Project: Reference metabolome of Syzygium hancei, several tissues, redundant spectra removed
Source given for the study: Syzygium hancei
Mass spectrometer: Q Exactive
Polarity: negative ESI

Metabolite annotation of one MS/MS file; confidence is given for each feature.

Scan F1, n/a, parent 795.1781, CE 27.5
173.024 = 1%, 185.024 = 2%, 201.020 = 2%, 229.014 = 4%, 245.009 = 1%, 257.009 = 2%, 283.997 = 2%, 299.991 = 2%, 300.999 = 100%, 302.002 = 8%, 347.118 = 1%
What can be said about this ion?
Not annotated.

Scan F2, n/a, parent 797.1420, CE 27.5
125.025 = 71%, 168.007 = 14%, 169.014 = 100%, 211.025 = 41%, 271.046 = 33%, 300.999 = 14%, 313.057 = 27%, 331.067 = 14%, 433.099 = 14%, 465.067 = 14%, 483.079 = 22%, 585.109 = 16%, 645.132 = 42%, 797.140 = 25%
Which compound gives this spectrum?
Composition C33H33O23-; not identified further. Confidence 0.98.
Peak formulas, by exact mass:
  125.025 C6H5O3-
  168.007 C7H4O5-•
  169.014 C7H5O5-
  211.025 C9H7O6-
  271.046 C11H11O8-
  313.057 C13H13O9-
  331.067 C13H15O10-
  433.099 C17H21O13-
  465.067 C20H17O13-
  483.079 C20H19O14-
  585.109 C24H25O17-
  645.132 C26H29O19-
  797.140 precursor

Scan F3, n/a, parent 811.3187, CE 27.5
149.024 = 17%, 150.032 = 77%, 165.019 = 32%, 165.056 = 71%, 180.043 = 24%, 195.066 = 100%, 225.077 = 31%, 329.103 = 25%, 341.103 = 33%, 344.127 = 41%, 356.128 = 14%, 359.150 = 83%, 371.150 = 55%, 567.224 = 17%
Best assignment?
Ion C42H51O16-, likely [M-H]- of C42H52O16; structure open. Confidence 0.91.
Ranked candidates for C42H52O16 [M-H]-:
  COc1cc(C(O)C(CO)Oc2c(OC)cc(C(O)C(CO)Oc3c(OC)cc(C4Oc5c(OC)cc(CCCO)cc5C4CO)cc3OC)cc2OC)ccc1O (in silico) 11%
  not listed 89%
Peak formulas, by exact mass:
  149.024 C8H5O3-
  150.032 C8H6O3-•
  165.019 C8H5O4-
  165.056 C9H9O3-
  180.043 C9H8O4-•
  195.066 C10H11O4-
  225.077 C11H13O5-
  329.103 C18H17O6-
  341.103 C19H17O6-
  344.127 C19H20O6-•
  356.128 C20H20O6-•
  359.150 C20H23O6-
  371.150 C21H23O6-
  567.224 C31H35O10-

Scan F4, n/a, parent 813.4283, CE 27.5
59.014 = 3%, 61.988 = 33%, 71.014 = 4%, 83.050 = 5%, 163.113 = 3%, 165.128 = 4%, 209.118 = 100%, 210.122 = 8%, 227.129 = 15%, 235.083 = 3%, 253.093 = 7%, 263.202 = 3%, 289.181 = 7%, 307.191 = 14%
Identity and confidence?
Not annotated.

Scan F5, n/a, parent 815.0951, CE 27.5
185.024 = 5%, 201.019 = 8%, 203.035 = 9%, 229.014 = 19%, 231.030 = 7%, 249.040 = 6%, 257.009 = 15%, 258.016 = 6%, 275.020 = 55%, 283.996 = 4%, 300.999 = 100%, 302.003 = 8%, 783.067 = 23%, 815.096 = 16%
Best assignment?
Ion C35H27O23-, likely [M-H]- of C35H28O23; structure open. Class: Tannins. Confidence 0.99.
Peak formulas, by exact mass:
  203.035 C11H7O4-
  231.030 C12H7O5-
  249.040 C12H9O6-
  275.020 C13H7O7-
  815.096 precursor

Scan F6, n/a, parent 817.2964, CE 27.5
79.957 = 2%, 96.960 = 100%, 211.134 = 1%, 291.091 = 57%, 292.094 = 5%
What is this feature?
No confident match or formula.

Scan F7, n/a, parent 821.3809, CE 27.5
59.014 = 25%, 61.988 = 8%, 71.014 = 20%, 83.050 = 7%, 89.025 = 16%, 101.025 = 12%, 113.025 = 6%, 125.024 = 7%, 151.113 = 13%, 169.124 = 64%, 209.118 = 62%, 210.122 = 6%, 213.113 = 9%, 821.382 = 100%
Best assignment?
Composition C38H61O19-; not identified further. Confidence 0.93.
Peak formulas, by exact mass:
  59.014 C2H3O2-
  71.014 C3H3O2-
  83.050 C5H7O-
  89.025 C3H5O3-
  101.025 C4H5O3-
  113.025 C5H5O3-
  125.024 C6H5O3-
  151.113 C10H15O-
  169.124 C10H17O2-
  209.118 C12H17O3-
  213.113 C11H17O4-
  821.382 precursor

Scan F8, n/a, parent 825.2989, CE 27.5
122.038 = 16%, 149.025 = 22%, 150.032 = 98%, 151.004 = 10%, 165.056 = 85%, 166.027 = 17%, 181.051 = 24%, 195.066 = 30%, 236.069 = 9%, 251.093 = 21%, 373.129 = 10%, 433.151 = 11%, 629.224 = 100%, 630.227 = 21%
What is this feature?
Composition C42H49O17-; not identified further. Confidence 0.98.
Peak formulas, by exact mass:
  122.038 C7H6O2-•
  149.025 C8H5O3-
  150.032 C8H6O3-•
  165.056 C9H9O3-
  166.027 C8H6O4-•
  181.051 C9H9O4-
  195.066 C10H11O4-
  251.093 C13H15O5-
  373.129 C20H21O7-
  433.151 C22H25O9-
  629.224 C32H37O13-

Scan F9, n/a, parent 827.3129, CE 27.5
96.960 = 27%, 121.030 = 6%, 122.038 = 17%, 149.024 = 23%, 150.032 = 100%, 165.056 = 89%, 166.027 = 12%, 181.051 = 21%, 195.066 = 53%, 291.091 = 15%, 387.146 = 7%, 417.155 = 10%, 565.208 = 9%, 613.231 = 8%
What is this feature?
Unknown.

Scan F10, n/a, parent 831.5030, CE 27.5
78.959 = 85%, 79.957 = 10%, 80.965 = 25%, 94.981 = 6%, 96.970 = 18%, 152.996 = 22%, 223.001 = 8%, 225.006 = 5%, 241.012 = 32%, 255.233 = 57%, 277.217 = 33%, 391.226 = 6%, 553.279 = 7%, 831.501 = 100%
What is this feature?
Fragments are those of a phosphatidylinositol. Mass fits PI 16:0_18:3, C43H77O13P, as [M-H]-.
Peak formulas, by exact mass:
  78.959 O3P-
  96.970 H2O4P-
  152.996 C3H6O5P-
  223.001 C6H8O7P-
  241.012 C6H10O8P-
  255.233 C16H31O2-
  277.217 C18H29O2-
  391.226 C19H36O6P-
  553.279 C25H46O11P-
  831.501 precursor

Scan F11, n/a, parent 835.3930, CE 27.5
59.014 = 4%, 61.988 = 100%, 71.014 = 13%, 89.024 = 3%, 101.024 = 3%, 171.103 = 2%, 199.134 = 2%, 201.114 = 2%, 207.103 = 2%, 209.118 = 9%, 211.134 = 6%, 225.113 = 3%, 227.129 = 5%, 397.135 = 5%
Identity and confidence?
No annotation.

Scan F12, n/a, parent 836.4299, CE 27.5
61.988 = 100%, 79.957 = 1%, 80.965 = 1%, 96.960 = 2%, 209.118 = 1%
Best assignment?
No confident match or formula.

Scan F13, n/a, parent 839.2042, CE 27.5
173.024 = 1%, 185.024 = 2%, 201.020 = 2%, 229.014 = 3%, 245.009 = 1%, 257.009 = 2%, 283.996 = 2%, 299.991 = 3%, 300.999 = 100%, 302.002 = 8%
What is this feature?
Unknown.

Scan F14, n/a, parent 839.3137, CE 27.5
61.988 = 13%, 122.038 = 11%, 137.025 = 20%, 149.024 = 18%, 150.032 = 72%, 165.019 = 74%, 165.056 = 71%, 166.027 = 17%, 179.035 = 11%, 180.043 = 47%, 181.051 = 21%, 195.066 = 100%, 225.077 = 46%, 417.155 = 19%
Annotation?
Composition C43H51O17-; not identified further. Class: Furanoid lignans. Confidence 0.97.
Peak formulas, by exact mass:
  122.038 C7H6O2-•
  137.025 C7H5O3-
  149.024 C8H5O3-
  150.032 C8H6O3-•
  165.019 C8H5O4-
  165.056 C9H9O3-
  166.027 C8H6O4-•
  179.035 C9H7O4-
  180.043 C9H8O4-•
  181.051 C9H9O4-
  195.066 C10H11O4-
  225.077 C11H13O5-
  417.155 C22H25O8-

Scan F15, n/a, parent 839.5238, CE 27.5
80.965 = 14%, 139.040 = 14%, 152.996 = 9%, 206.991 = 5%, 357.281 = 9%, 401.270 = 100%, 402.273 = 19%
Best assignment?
No annotation.

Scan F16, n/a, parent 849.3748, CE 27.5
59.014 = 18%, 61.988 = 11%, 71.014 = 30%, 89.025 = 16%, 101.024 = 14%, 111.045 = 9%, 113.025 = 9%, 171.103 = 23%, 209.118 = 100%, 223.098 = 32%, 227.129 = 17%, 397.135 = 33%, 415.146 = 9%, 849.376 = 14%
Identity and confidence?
Composition C39H61O20-; not identified further. Confidence 0.93.
Peak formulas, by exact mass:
  59.014 C2H3O2-
  71.014 C3H3O2-
  89.025 C3H5O3-
  101.024 C4H5O3-
  111.045 C6H7O2-
  113.025 C5H5O3-
  171.103 C9H15O3-
  209.118 C12H17O3-
  223.098 C12H15O4-
  227.129 C12H19O4-
  397.135 C15H25O12-
  415.146 C15H27O13-
  849.376 precursor

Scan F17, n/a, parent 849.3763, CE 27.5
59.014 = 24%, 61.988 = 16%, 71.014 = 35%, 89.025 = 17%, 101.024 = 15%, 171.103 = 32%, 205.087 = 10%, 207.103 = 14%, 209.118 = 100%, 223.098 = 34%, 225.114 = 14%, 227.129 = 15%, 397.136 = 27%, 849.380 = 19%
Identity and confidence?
Composition C39H61O20-; not identified further. Confidence 0.93.
Peak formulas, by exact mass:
  59.014 C2H3O2-
  71.014 C3H3O2-
  89.025 C3H5O3-
  101.024 C4H5O3-
  171.103 C9H15O3-
  205.087 C12H13O3-
  207.103 C12H15O3-
  209.118 C12H17O3-
  223.098 C12H15O4-
  225.114 C12H17O4-
  227.129 C12H19O4-
  397.136 C15H25O12-
  849.380 precursor

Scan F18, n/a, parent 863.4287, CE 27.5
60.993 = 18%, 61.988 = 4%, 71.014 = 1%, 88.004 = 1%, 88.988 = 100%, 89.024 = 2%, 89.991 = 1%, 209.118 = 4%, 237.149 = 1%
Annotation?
Unassigned.

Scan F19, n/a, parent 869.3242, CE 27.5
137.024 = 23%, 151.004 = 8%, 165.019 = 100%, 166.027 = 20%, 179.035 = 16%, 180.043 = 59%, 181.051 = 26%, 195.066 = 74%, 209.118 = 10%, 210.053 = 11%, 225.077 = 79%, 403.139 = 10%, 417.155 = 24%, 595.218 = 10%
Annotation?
Ion C44H53O18-, likely [M-H]- of C44H54O18; structure open. Class: Furanoid lignans. Confidence 0.94.
Ranked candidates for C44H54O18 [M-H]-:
  COc1cc(C(O)C(CO)Oc2c(OC)cc(C3OCC4C(c5cc(OC)c(OC(CO)C(O)c6cc(OC)c(O)c(OC)c6)c(OC)c5)OCC34)cc2OC)cc(OC)c1O (in silico) 11%
  not listed 89%
Peak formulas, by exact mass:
  137.024 C7H5O3-
  165.019 C8H5O4-
  166.027 C8H6O4-•
  179.035 C9H7O4-
  180.043 C9H8O4-•
  181.051 C9H9O4-
  195.066 C10H11O4-
  209.118 C12H17O3-
  210.053 C10H10O5-•
  225.077 C11H13O5-
  403.139 C21H23O8-
  417.155 C22H25O8-

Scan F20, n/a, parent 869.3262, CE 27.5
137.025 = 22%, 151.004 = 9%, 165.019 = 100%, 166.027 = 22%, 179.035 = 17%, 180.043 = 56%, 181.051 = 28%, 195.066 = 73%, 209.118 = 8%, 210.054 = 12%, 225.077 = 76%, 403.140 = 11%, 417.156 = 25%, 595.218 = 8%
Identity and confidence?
Ion C44H53O18-, likely [M-H]- of C44H54O18; structure open. Class: Furanoid lignans. Confidence 0.94.
Ranked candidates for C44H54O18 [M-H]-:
  COc1cc(C(O)C(CO)Oc2c(OC)cc(C3OCC4C(c5cc(OC)c(OC(CO)C(O)c6cc(OC)c(O)c(OC)c6)c(OC)c5)OCC34)cc2OC)cc(OC)c1O (in silico) 11%
  not listed 89%
Peak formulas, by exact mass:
  137.025 C7H5O3-
  165.019 C8H5O4-
  166.027 C8H6O4-•
  179.035 C9H7O4-
  180.043 C9H8O4-•
  181.051 C9H9O4-
  195.066 C10H11O4-
  209.118 C12H17O3-
  210.054 C10H10O5-•
  225.077 C11H13O5-
  403.140 C21H23O8-
  417.156 C22H25O8-
  595.218 C32H35O11-

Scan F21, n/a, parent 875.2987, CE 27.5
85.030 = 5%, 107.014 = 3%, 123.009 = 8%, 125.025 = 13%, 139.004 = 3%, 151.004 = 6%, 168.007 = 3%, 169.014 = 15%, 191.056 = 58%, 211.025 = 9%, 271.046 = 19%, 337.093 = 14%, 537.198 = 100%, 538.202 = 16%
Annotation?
Not annotated.

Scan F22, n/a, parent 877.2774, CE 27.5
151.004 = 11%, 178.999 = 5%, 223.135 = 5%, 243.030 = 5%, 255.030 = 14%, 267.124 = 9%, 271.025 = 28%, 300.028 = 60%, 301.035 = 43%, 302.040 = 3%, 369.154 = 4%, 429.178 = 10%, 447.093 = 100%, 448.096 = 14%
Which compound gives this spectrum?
Unassigned.

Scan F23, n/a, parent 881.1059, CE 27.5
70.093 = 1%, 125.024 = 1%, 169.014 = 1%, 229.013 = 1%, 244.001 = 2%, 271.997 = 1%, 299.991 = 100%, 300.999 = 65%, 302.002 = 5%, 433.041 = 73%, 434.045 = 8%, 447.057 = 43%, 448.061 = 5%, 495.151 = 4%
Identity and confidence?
No confident match or formula.

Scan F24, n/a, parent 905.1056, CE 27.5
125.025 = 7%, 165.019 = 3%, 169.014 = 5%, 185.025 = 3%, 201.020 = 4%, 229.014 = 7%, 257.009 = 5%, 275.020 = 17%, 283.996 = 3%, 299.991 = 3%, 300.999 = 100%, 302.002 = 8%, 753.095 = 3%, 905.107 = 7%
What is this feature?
Ion C41H29O24-, likely [M-H]- of C41H30O24; structure open. Class: Tannins. Confidence 0.95.
Peak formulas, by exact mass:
  125.025 C6H5O3-
  169.014 C7H5O5-
  275.020 C13H7O7-
  905.107 precursor

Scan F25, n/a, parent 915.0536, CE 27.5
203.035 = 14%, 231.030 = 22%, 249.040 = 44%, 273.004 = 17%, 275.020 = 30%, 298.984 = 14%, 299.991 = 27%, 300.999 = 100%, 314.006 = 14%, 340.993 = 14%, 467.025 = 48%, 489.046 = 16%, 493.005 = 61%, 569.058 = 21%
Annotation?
Composition C41H23O25-; not identified further. Class: Tannins. Confidence 0.90.
Peak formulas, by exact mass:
  203.035 C11H7O4-
  231.030 C12H7O5-
  275.020 C13H7O7-

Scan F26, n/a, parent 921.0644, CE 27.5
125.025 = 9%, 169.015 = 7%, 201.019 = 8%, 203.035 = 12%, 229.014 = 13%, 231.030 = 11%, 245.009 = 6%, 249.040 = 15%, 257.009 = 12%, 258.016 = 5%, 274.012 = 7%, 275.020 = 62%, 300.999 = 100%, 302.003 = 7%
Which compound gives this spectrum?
Ion C40H25O26-, likely [M-H]- of C40H26O26; structure open. Confidence 0.92.
Peak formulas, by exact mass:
  125.025 C6H5O3-
  169.015 C7H5O5-
  203.035 C11H7O4-
  231.030 C12H7O5-
  249.040 C12H9O6-
  275.020 C13H7O7-

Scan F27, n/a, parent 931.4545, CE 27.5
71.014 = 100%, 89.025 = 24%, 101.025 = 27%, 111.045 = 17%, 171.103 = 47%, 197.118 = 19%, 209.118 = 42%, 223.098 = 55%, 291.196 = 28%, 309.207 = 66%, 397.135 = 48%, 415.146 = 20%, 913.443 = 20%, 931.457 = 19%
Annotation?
Ion C45H71O20-, likely [M-H]- of C45H72O20; structure open. Confidence 0.95.
Peak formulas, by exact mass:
  71.014 C3H3O2-
  89.025 C3H5O3-
  101.025 C4H5O3-
  111.045 C6H7O2-
  171.103 C9H15O3-
  197.118 C11H17O3-
  209.118 C12H17O3-
  223.098 C12H15O4-
  291.196 C18H27O3-
  309.207 C18H29O4-
  397.135 C15H25O12-
  415.146 C15H27O13-
  931.457 precursor

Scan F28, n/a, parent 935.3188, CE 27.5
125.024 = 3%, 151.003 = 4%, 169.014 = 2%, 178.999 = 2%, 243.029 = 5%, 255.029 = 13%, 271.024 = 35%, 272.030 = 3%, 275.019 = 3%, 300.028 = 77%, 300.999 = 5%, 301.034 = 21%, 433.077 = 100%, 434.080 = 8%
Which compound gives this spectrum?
No annotation.

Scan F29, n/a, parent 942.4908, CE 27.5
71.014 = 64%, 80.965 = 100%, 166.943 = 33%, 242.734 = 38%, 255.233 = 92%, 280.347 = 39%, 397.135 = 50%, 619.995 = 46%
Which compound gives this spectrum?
No confident match or formula.

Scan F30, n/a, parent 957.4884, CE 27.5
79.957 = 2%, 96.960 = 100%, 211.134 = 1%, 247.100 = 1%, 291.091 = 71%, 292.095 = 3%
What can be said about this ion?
No annotation.

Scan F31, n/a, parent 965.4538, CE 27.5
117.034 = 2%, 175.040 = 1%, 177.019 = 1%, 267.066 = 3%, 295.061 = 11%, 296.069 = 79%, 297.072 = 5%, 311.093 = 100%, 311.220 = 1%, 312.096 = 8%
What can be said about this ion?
Unknown.

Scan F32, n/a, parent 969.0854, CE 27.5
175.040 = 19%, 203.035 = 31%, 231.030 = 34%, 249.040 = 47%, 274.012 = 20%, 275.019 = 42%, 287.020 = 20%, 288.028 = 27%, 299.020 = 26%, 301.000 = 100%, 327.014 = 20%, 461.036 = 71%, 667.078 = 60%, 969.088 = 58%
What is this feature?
Composition C41H29O28-; not identified further. Class: Tannins. Confidence 0.99.
Peak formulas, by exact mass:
  175.040 C10H7O3-
  203.035 C11H7O4-
  231.030 C12H7O5-
  249.040 C12H9O6-
  275.019 C13H7O7-
  288.028 C14H8O7-•
  461.036 C20H13O13-
  969.088 precursor

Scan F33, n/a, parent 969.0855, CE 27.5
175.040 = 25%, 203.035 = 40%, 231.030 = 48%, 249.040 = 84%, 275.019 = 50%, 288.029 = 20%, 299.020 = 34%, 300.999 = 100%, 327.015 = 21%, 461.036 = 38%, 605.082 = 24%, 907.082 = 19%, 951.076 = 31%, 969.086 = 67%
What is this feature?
Ion C41H29O28-, likely [M-H]- of C41H30O28; structure open. Class: Tannins. Confidence 0.97.
Peak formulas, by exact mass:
  175.040 C10H7O3-
  203.035 C11H7O4-
  231.030 C12H7O5-
  249.040 C12H9O6-
  275.019 C13H7O7-
  288.029 C14H8O7-•
  461.036 C20H13O13-
  951.076 C41H27O27- (H2O lost)
  969.086 precursor
